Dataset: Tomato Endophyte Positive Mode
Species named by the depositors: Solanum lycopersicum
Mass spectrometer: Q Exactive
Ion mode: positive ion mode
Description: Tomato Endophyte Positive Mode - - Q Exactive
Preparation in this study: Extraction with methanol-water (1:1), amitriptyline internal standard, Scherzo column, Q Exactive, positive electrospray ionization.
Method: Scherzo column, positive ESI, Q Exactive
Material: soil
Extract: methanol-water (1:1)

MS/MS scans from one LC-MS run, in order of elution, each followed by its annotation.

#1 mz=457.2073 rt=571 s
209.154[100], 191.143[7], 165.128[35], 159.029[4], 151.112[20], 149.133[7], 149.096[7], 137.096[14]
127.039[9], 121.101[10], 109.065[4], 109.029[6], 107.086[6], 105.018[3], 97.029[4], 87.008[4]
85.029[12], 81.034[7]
The ion is C22H33O10+. Class: Fatty Acyls. (p = 0.99).
Fragment ions: 209.154 C13H21O2+ | 191.143 C13H19O+ | 165.128 C11H17O+ | 151.112 C10H15O+ | 149.133 C11H17+ | 149.096 C10H13O+ | 137.096 C9H13O+ | 127.039 C6H7O3+ | 121.101 C9H13+ | 109.029 C6H5O2+ | 107.086 C8H11+ | 85.029 C4H5O2+ | 81.034 C5H5O+

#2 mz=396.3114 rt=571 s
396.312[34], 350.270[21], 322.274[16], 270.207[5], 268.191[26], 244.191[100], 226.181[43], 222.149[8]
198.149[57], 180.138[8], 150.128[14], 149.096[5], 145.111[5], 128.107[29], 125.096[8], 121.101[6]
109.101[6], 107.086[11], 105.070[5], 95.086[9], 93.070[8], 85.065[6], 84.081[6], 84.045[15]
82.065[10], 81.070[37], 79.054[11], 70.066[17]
The ion is C23H42NO4+. (p = 0.98).
Fragment ions: 396.312 C23H42NO4+ (precursor) | 350.270 C21H36NO3+ (C2H6O lost) | 322.274 C20H36NO2+ (C3H6O2 lost) | 270.207 C15H28NO3+ | 268.191 C15H26NO3+ | 244.191 C13H26NO3+ | 226.181 C13H24NO2+ | 222.149 C13H20NO2+ | 198.149 C11H20NO2+ | 180.138 C11H18NO+ | 150.128 C10H16N+ | 149.096 C10H13O+ | 128.107 C7H14NO+ | 125.096 C8H13O+ | 121.101 C9H13+ | 109.101 C8H13+ | 107.086 C8H11+ | 105.070 C8H9+ | 95.086 C7H11+ | 93.070 C7H9+ | 85.065 C5H9O+ | 84.081 C5H10N+ | 84.045 C4H6NO+ | 82.065 C5H8N+ | 81.070 C6H9+ | 79.054 C6H7+ | 70.066 C4H8N+

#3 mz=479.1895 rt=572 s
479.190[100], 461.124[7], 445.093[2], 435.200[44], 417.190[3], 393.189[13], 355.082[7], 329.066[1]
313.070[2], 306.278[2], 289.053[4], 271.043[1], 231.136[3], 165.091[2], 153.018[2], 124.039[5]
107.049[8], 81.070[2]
C22H32NaO10+; most likely C22H32O10 as [M+Na]+. No structure assigned. (p = 0.99).
Fragment ions: 479.190 C22H32NaO10+ (precursor) | 435.200 C21H32NaO8+ (CO2 lost) | 417.190 C21H30NaO7+ (CH2O3 lost) | 393.189 C19H30NaO7+ (C3H2O3 lost) | 289.053 C9H14NaO9+ | 231.136 C13H20NaO2+ | 153.018 C7H5O4+ | 107.049 C7H7O+ | 81.070 C6H9+

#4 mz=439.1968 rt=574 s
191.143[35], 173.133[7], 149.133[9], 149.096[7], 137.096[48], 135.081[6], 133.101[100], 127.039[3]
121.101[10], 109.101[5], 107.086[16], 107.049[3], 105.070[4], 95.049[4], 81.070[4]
The ion is C22H31O9+. (p = 0.94).
Fragment ions: 191.143 C13H19O+ | 173.133 C13H17+ | 149.133 C11H17+ | 149.096 C10H13O+ | 137.096 C9H13O+ | 135.081 C9H11O+ | 133.101 C10H13+ | 121.101 C9H13+ | 109.101 C8H13+ | 107.086 C8H11+ | 105.070 C8H9+

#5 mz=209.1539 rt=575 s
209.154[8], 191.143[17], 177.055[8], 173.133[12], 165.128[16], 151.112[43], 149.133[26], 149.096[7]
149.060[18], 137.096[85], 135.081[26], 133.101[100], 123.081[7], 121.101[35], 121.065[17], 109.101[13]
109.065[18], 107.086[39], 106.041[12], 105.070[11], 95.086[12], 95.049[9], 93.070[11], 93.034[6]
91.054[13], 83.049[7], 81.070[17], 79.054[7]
The ion is C13H21O2+. (p = 1.00).
Fragment ions: 209.154 C13H21O2+ (precursor) | 191.143 C13H19O+ (H2O lost) | 173.133 C13H17+ (2 H2O lost) | 165.128 C11H17O+ (C2H4O lost) | 151.112 C10H15O+ (C3H6O lost) | 149.133 C11H17+ (C2H4O2 lost) | 149.096 C10H13O+ (C3H8O lost) | 137.096 C9H13O+ (C4H8O lost) | 135.081 C9H11O+ (C4H10O lost) | 133.101 C10H13+ (C3H8O2 lost) | 123.081 C8H11O+ (C5H10O lost) | 121.101 C9H13+ (C4H8O2 lost) | 121.065 C8H9O+ (C5H12O lost) | 109.101 C8H13+ | 109.065 C7H9O+ | 107.086 C8H11+ | 106.041 C7H6O+• | 105.070 C8H9+ | 95.086 C7H11+ | 95.049 C6H7O+ | 93.070 C7H9+ | 93.034 C6H5O+ | 91.054 C7H7+ | 83.049 C5H7O+ | 81.070 C6H9+ | 79.054 C6H7+
